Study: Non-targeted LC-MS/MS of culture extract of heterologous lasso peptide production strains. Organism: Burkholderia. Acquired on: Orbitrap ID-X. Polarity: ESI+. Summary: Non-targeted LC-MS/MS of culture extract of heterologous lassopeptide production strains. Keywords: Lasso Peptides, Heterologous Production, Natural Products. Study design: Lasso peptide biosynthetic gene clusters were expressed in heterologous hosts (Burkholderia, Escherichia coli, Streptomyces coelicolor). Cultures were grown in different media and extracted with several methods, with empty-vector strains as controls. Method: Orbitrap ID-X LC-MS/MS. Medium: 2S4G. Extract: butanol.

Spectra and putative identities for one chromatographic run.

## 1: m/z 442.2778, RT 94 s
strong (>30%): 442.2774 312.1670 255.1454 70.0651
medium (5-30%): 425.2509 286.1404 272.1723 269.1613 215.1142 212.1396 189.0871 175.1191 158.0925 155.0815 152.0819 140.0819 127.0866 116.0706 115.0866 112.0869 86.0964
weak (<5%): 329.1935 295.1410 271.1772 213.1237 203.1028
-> Ion C19H36N7O5+, likely [M+H]+ of C19H35N7O5; structure open. Class: Polypeptides.
Assigned peaks: 70.0651 = C4H8N+ | 86.0964 = C5H12N+ | 112.0869 = C5H10N3+ | 115.0866 = C5H11N2O+ | 116.0706 = C5H10NO2+ | 127.0866 = C6H11N2O+ | 140.0819 = C6H10N3O+ | 152.0819 = C7H10N3O+ | 155.0815 = C7H11N2O2+ | 158.0925 = C6H12N3O2+ | 175.1191 = C6H15N4O2+ | 189.0871 = C7H13N2O4+ | 212.1396 = C10H18N3O2+ | 213.1237 = C10H17N2O3+ | 215.1142 = C8H15N4O3+ | 255.1454 = C11H19N4O3+ | 269.1613 = C12H21N4O3+ | 272.1723 = C11H22N5O3+ | 286.1404 = C12H20N3O5+ | 312.1670 = C13H22N5O4+ | 329.1935 = C13H25N6O4+ | 425.2509 = C19H33N6O5+ (NH3 lost) | 442.2774 = C19H36N7O5+ precursor

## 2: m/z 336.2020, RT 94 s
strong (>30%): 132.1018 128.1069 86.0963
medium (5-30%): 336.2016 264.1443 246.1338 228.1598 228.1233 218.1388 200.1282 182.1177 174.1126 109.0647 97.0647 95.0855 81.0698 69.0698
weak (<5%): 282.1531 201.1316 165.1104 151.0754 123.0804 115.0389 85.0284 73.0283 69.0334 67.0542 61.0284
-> The ion is C15H30NO7+.
Assigned peaks: 69.0698 = C5H9+ | 81.0698 = C6H9+ | 86.0963 = C5H12N+ | 95.0855 = C7H11+ | 97.0647 = C6H9O+ | 109.0647 = C7H9O+ | 123.0804 = C8H11O+ | 128.1069 = C7H14NO+ | 132.1018 = C6H14NO2+ | 174.1126 = C8H16NO3+ | 182.1177 = C10H16NO2+ | 200.1282 = C10H18NO3+ | 218.1388 = C10H20NO4+ | 228.1598 = C12H22NO3+ | 246.1338 = C11H20NO5+ (C4H10O2 lost) | 264.1443 = C11H22NO6+ (C4H8O lost) | 336.2016 = C15H30NO7+ precursor

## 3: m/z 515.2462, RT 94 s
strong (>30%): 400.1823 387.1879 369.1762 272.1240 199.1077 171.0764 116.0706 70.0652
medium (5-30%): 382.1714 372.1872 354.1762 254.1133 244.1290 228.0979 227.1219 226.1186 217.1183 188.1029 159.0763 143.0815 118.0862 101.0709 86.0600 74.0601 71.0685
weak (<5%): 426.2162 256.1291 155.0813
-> Ion C21H35N6O9+, likely [M+H]+ of C21H34N6O9; structure open.
Assigned peaks: 70.0652 = C4H8N+ | 74.0601 = C3H8NO+ | 86.0600 = C4H8NO+ | 101.0709 = C4H9N2O+ | 116.0706 = C5H10NO2+ | 118.0862 = C5H12NO2+ | 143.0815 = C6H11N2O2+ | 155.0813 = C7H11N2O2+ | 159.0763 = C6H11N2O3+ | 171.0764 = C7H11N2O3+ | 188.1029 = C7H14N3O3+ | 199.1077 = C9H15N2O3+ | 217.1183 = C9H17N2O4+ | 226.1186 = C10H16N3O3+ | 228.0979 = C9H14N3O4+ | 244.1290 = C10H18N3O4+ | 254.1133 = C11H16N3O4+ | 256.1291 = C11H18N3O4+ | 272.1240 = C11H18N3O5+ | 369.1762 = C16H25N4O6+ | 372.1872 = C15H26N5O6+ | 382.1714 = C16H24N5O6+ | 387.1879 = C16H27N4O7+ | 400.1823 = C16H26N5O7+

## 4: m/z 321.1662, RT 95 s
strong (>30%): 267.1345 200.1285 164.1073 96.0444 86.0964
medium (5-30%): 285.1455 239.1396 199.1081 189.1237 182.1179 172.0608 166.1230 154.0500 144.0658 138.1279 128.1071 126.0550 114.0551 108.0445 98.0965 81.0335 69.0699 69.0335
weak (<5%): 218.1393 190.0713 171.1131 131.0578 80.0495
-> Ion C13H25N2O7+, likely [M+H]+ of C13H24N2O7; structure open.
Assigned peaks: 69.0335 = C4H5O+ | 69.0699 = C5H9+ | 80.0495 = C5H6N+ | 81.0335 = C5H5O+ | 86.0964 = C5H12N+ | 96.0444 = C5H6NO+ | 98.0965 = C6H12N+ | 108.0445 = C6H6NO+ | 114.0551 = C5H8NO2+ | 126.0550 = C6H8NO2+ | 128.1071 = C7H14NO+ | 138.1279 = C9H16N+ | 144.0658 = C6H10NO3+ | 154.0500 = C7H8NO3+ | 164.1073 = C10H14NO+ | 166.1230 = C10H16NO+ | 171.1131 = C8H15N2O2+ | 172.0608 = C7H10NO4+ | 182.1179 = C10H16NO2+ | 189.1237 = C8H17N2O3+ | 190.0713 = C7H12NO5+ | 199.1081 = C9H15N2O3+ | 200.1285 = C10H18NO3+ | 218.1393 = C10H20NO4+ | 239.1396 = C12H19N2O3+ (CH6O4 lost) | 267.1345 = C13H19N2O4+ (3 H2O lost) | 285.1455 = C13H21N2O5+ (2 H2O lost)

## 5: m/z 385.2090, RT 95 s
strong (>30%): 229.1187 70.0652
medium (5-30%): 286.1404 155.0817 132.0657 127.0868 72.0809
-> Ion C17H29N4O6+, likely [M+H]+ of C17H28N4O6; structure open.
Assigned peaks: 70.0652 = C4H8N+ | 72.0809 = C4H10N+ | 127.0868 = C6H11N2O+ | 132.0657 = C5H10NO3+ | 155.0817 = C7H11N2O2+ | 229.1187 = C10H17N2O4+ | 286.1404 = C12H20N3O5+ (C5H9NO lost)
Candidates for C17H28N4O6 [M+H]+, with the chance of each: 0.19 CC(C)C(N)C(=O)NCC(=O)N1CCCC1C(=O)N1CC(O)CC1C(=O)O (in silico) | 0.81 something else

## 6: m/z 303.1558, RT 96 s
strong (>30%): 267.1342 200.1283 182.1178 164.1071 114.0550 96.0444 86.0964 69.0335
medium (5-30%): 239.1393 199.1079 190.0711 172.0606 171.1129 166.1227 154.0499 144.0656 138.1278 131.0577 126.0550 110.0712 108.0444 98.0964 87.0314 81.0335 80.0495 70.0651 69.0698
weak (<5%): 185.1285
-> The ion is C13H23N2O6+. This ion alone may not settle the call.
Assigned peaks: 69.0335 = C4H5O+ | 69.0698 = C5H9+ | 70.0651 = C4H8N+ | 80.0495 = C5H6N+ | 81.0335 = C5H5O+ | 86.0964 = C5H12N+ | 96.0444 = C5H6NO+ | 98.0964 = C6H12N+ | 108.0444 = C6H6NO+ | 114.0550 = C5H8NO2+ | 126.0550 = C6H8NO2+ | 138.1278 = C9H16N+ | 144.0656 = C6H10NO3+ | 154.0499 = C7H8NO3+ | 164.1071 = C10H14NO+ | 166.1227 = C10H16NO+ | 171.1129 = C8H15N2O2+ | 172.0606 = C7H10NO4+ | 182.1178 = C10H16NO2+ | 185.1285 = C9H17N2O2+ | 190.0711 = C7H12NO5+ | 199.1079 = C9H15N2O3+ | 200.1283 = C10H18NO3+ | 239.1393 = C12H19N2O3+ (CH2O2 + H2O lost) | 267.1342 = C13H19N2O4+ (2 H2O lost)

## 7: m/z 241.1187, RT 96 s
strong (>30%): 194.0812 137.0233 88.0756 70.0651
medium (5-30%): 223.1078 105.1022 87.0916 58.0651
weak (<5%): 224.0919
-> Ion C11H17N2O4+, likely [M+H]+ of C11H16N2O4; structure open. Class: Benzene and substituted derivatives.
Assigned peaks: 58.0651 = C3H8N+ | 70.0651 = C4H8N+ | 87.0916 = C4H11N2+ | 88.0756 = C4H10NO+ | 105.1022 = C4H13N2O+ | 137.0233 = C7H5O3+ | 194.0812 = C10H12NO3+ (CH5NO lost) | 223.1078 = C11H15N2O3+ (H2O lost)
Candidates for C11H16N2O4 [M+H]+, with the chance of each: 0.06 NCCC(O)CNC(=O)c1cccc(O)c1O (in silico) | 0.05 NCCC(O)CNC(=O)c1cc(O)ccc1O (in silico) | 0.89 something else

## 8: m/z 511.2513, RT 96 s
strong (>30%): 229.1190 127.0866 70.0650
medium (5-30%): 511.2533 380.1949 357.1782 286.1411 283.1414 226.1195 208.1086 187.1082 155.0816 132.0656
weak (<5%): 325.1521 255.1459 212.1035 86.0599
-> Ion C22H35N6O8+, likely [M+H]+ of C22H34N6O8; structure open. Class: Polypeptides.
Assigned peaks: 70.0650 = C4H8N+ | 127.0866 = C6H11N2O+ | 132.0656 = C5H10NO3+ | 155.0816 = C7H11N2O2+ | 187.1082 = C8H15N2O3+ | 208.1086 = C10H14N3O2+ | 226.1195 = C10H16N3O3+ | 511.2533 = C22H35N6O8+ precursor
Candidates for C22H34N6O8 [M+H]+, with the chance of each: 0.11 CC(NC(=O)C1CCCN1C(=O)CN)C(=O)NCC(=O)N1CCCC1C(=O)N1CC(O)CC1C(=O)O (in silico) | 0.89 something else

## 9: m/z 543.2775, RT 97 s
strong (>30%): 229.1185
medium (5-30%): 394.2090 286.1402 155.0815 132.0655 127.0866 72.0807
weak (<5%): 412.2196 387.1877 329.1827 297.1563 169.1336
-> Ion C23H39N6O9+, likely [M+H]+ of C23H38N6O9; structure open. Class: Polypeptides.
Assigned peaks: 72.0807 = C4H10N+ | 127.0866 = C6H11N2O+ | 132.0655 = C5H10NO3+ | 155.0815 = C7H11N2O2+ | 229.1185 = C10H17N2O4+ | 286.1402 = C12H20N3O5+ | 394.2090 = C18H28N5O5+

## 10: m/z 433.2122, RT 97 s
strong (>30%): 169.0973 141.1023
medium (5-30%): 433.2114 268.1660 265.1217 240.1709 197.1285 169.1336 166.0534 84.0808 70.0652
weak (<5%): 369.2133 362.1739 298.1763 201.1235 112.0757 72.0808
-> Ion C18H33N4O6S+, likely [M+H]+ of C18H32N4O6S; structure open. Class: Polypeptides.
Assigned peaks: 70.0652 = C4H8N+ | 84.0808 = C5H10N+ | 141.1023 = C7H13N2O+ | 166.0534 = C5H12NO3S+ | 169.0973 = C8H13N2O2+ | 169.1336 = C9H17N2O+ | 197.1285 = C10H17N2O2+ | 240.1709 = C12H22N3O2+ | 265.1217 = C10H21N2O4S+ | 268.1660 = C13H22N3O3+ | 298.1763 = C14H24N3O4+ | 362.1739 = C15H28N3O5S+ (C3H5NO lost) | 369.2133 = C17H29N4O5+ (CH4OS lost) | 433.2114 = C18H33N4O6S+ precursor
Candidates for C18H32N4O6S [M+H]+, with the chance of each: 0.14 CC(N)C(=O)N1CCCC1C(=O)NC(C(=O)NC(CCS(C)=O)C(=O)O)C(C)C (in silico) | 0.86 something else

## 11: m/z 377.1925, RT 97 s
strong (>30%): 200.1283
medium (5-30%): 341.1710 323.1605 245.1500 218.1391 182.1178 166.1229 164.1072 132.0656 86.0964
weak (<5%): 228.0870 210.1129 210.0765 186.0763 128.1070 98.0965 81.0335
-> Ion C16H29N2O8+, likely [M+H]+ of C16H28N2O8; structure open.
Assigned peaks: 81.0335 = C5H5O+ | 86.0964 = C5H12N+ | 132.0656 = C5H10NO3+ | 164.1072 = C10H14NO+ | 166.1229 = C10H16NO+ | 182.1178 = C10H16NO2+ | 186.0763 = C8H12NO4+ | 200.1283 = C10H18NO3+ | 218.1391 = C10H20NO4+ | 245.1500 = C11H21N2O4+ | 323.1605 = C16H23N2O5+ (3 H2O lost) | 341.1710 = C16H25N2O6+ (2 H2O lost)

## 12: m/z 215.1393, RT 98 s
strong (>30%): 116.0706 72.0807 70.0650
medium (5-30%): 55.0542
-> Valylproline, C10H18N2O3, [M+H]+, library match (level 2). SMILES CC(C)C(N)C(=O)N1CCCC1C(=O)O. Class: Organic acids and derivatives / Carboxylic acids and derivatives.
Assigned peaks: 55.0542 = C4H7+ | 70.0650 = C4H8N+ pyrrolinium (proline/pyrrolidine immonium) | 72.0807 = C4H10N+ valine immonium | 116.0706 = C5H10NO2+ from *N1CCCC1C(=O)O

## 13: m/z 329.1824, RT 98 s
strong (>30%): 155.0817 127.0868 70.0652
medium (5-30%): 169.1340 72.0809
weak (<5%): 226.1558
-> Ion C14H25N4O5+, likely [M+H]+ of C14H24N4O5; structure open. Class: Polypeptides.
Assigned peaks: 70.0652 = C4H8N+ | 72.0809 = C4H10N+ | 127.0868 = C6H11N2O+ | 155.0817 = C7H11N2O2+ | 169.1340 = C9H17N2O+
Candidates for C14H24N4O5 [M+H]+, with the chance of each: 0.20 CC(C)C(NC(=O)C1CCCN1C(=O)CN)C(=O)NCC(=O)O (in silico) | 0.80 something else

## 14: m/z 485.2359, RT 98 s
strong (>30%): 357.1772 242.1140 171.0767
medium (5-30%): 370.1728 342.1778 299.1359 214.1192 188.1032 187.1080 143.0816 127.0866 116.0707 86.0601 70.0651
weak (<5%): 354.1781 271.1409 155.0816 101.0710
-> Ion C20H33N6O8+, likely [M+H]+ of C20H32N6O8; structure open.
Assigned peaks: 70.0651 = C4H8N+ | 86.0601 = C4H8NO+ | 116.0707 = C5H10NO2+ | 127.0866 = C6H11N2O+ | 143.0816 = C6H11N2O2+ | 171.0767 = C7H11N2O3+ | 187.1080 = C8H15N2O3+ | 188.1032 = C7H14N3O3+ | 214.1192 = C9H16N3O3+ | 242.1140 = C10H16N3O4+ | 271.1409 = C11H19N4O4+ | 299.1359 = C12H19N4O5+ | 342.1778 = C14H24N5O5+ | 357.1772 = C15H25N4O6+ | 370.1728 = C15H24N5O6+

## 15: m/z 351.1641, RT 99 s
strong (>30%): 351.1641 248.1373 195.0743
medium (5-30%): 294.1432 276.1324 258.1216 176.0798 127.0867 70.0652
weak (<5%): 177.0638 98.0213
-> Ion C14H24N4NaO5+, likely [M+Na]+ of C14H24N4O5; structure open. Class: Polypeptides.
Assigned peaks: 70.0652 = C4H8N+ | 127.0867 = C6H11N2O+ | 176.0798 = C7H11N3NaO+ | 195.0743 = C7H12N2NaO3+ | 248.1373 = C11H19N3NaO2+ | 258.1216 = C12H17N3NaO2+ (C2H7NO3 lost) | 276.1324 = C12H19N3NaO3+ (C2H5NO2 lost) | 294.1432 = C12H21N3NaO4+ (C2H3NO lost) | 351.1641 = C14H24N4NaO5+ precursor
Candidates for C14H24N4O5 [M+Na]+, with the chance of each: 0.19 CC(C)C(NC(=O)C1CCCN1C(=O)CN)C(=O)NCC(=O)O (in silico) | 0.04 CC(C)C(NC(=O)CNC(=O)C1CCCN1)C(=O)NCC(=O)O (in silico) | 0.77 something else

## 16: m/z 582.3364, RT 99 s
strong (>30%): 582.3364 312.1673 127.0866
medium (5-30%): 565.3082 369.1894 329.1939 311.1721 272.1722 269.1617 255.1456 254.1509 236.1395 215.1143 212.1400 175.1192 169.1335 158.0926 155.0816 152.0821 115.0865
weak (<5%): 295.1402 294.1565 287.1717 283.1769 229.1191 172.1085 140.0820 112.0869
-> Ion C25H44N9O7+, likely [M+H]+ of C25H43N9O7; structure open. Class: Polypeptides.
Assigned peaks: 112.0869 = C5H10N3+ | 115.0865 = C5H11N2O+ | 127.0866 = C6H11N2O+ | 140.0820 = C6H10N3O+ | 152.0821 = C7H10N3O+ | 155.0816 = C7H11N2O2+ | 158.0926 = C6H12N3O2+ | 169.1335 = C9H17N2O+ | 172.1085 = C7H14N3O2+ | 175.1192 = C6H15N4O2+ | 212.1400 = C10H18N3O2+ | 215.1143 = C8H15N4O3+ | 236.1395 = C12H18N3O2+ | 254.1509 = C12H20N3O3+ | 255.1456 = C11H19N4O3+ | 269.1617 = C12H21N4O3+ | 272.1722 = C11H22N5O3+ | 283.1769 = C13H23N4O3+ | 287.1717 = C12H23N4O4+ | 294.1565 = C13H20N5O3+ | 295.1402 = C13H19N4O4+ | 329.1939 = C13H25N6O4+ | 369.1894 = C15H25N6O5+ | 565.3082 = C25H41N8O7+ (NH3 lost) | 582.3364 = C25H44N9O7+ precursor

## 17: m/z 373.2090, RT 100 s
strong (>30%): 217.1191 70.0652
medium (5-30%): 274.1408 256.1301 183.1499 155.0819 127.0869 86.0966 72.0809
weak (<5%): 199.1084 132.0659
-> Ion C16H29N4O6+, likely [M+H]+ of C16H28N4O6; structure open. Class: Polypeptides.
Assigned peaks: 70.0652 = C4H8N+ | 72.0809 = C4H10N+ | 86.0966 = C5H12N+ | 127.0869 = C6H11N2O+ | 155.0819 = C7H11N2O2+ | 183.1499 = C10H19N2O+ | 199.1084 = C9H15N2O3+ | 217.1191 = C9H17N2O4+ | 256.1301 = C11H18N3O4+ | 274.1408 = C11H20N3O5+ (C5H9NO lost)
Candidates for C16H28N4O6 [M+H]+, with the chance of each: 0.16 CC(C)C(N)C(=O)NCC(=O)N1CCCC1C(=O)NC(C(=O)O)C(C)O (in silico) | 0.84 something else

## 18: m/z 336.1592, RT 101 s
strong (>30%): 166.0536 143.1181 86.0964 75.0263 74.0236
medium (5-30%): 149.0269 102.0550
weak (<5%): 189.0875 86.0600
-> Ion C13H26N3O5S+, likely [M+H]+ of C13H25N3O5S; structure open. Class: Polypeptides.
Assigned peaks: 74.0236 = C2H4NO2+ | 75.0263 = C3H7S+ | 86.0964 = C5H12N+ | 102.0550 = C4H8NO2+ | 143.1181 = C7H15N2O+ | 149.0269 = C5H9O3S+ | 166.0536 = C5H12NO3S+ | 189.0875 = C7H13N2O4+
Candidates for C13H25N3O5S [M+H]+, with the chance of each: 0.05 CC(C)CC(NC(=O)CN)C(=O)NC(CCS(C)=O)C(=O)O (in silico) | 0.05 CCC(C)C(NC(=O)CN)C(=O)NC(CCS(C)=O)C(=O)O (in silico) | 0.90 something else

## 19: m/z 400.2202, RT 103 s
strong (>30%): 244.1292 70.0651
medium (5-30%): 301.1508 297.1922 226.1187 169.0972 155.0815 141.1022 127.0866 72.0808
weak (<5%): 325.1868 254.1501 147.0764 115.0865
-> Ion C17H30N5O6+, likely [M+H]+ of C17H29N5O6; structure open. Class: Polypeptides.
Assigned peaks: 70.0651 = C4H8N+ | 72.0808 = C4H10N+ | 127.0866 = C6H11N2O+ | 141.1022 = C7H13N2O+ | 155.0815 = C7H11N2O2+ | 169.0972 = C8H13N2O2+ | 226.1187 = C10H16N3O3+ | 244.1292 = C10H18N3O4+ | 254.1501 = C12H20N3O3+ | 297.1922 = C14H25N4O3+ | 301.1508 = C12H21N4O5+ (C5H9NO lost) | 325.1868 = C15H25N4O4+ (C2H5NO2 lost)
Candidates for C17H29N5O6 [M+H]+, with the chance of each: 0.20 CC(NC(=O)C1CCCN1C(=O)CNC(=O)C(N)C(C)C)C(=O)NCC(=O)O (in silico) | 0.80 something else

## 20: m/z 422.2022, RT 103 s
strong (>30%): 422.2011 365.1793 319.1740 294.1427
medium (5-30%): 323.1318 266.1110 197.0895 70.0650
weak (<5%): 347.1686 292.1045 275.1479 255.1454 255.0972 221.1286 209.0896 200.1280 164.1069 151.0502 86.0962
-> Ion C17H29N5NaO6+, likely [M+Na]+ of C17H29N5O6; structure open. Class: Polypeptides.
Assigned peaks: 70.0650 = C4H8N+ | 86.0962 = C5H12N+ | 151.0502 = C7H7N2O2+ | 197.0895 = C7H14N2NaO3+ | 200.1280 = C10H18NO3+ | 255.0972 = C11H15N2O5+ | 255.1454 = C11H19N4O3+ | 266.1110 = C10H17N3NaO4+ | 275.1479 = C12H20N4NaO2+ | 294.1427 = C12H21N3NaO4+ | 319.1740 = C14H24N4NaO3+ | 323.1318 = C12H20N4NaO5+ (C5H9NO lost) | 347.1686 = C15H24N4NaO4+ (C2H5NO2 lost) | 365.1793 = C15H26N4NaO5+ (C2H3NO lost) | 422.2011 = C17H29N5NaO6+ precursor
Candidates for C17H29N5O6 [M+Na]+, with the chance of each: 0.21 CC(NC(=O)C1CCCN1C(=O)CNC(=O)C(N)C(C)C)C(=O)NCC(=O)O (in silico) | 0.79 something else

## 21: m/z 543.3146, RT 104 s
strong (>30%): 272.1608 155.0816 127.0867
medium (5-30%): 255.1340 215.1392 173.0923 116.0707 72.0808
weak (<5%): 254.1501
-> The ion is C24H43N6O8+. Class: Polypeptides.
Assigned peaks: 72.0808 = C4H10N+ | 116.0707 = C5H10NO2+ | 127.0867 = C6H11N2O+ | 155.0816 = C7H11N2O2+ | 173.0923 = C7H13N2O3+ | 215.1392 = C10H19N2O3+ | 254.1501 = C12H20N3O3+ | 255.1340 = C12H19N2O4+ | 272.1608 = C12H22N3O4+

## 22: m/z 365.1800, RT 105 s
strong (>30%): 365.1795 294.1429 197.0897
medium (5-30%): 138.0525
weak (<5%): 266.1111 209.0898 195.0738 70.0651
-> Ion C15H26N4NaO5+, likely [M+Na]+ of C15H26N4O5; structure open. Class: Polypeptides.
Assigned peaks: 138.0525 = C5H9NNaO2+ | 197.0897 = C7H14N2NaO3+ | 209.0898 = C8H14N2NaO3+ | 294.1429 = C12H21N3NaO4+ (C3H5NO lost) | 365.1795 = C15H26N4NaO5+ precursor
Candidates for C15H26N4O5 [M+Na]+, with the chance of each: 0.22 CC(NC(=O)C1CCCN1C(=O)CNC(=O)C(N)C(C)C)C(=O)O (in silico) | 0.78 something else
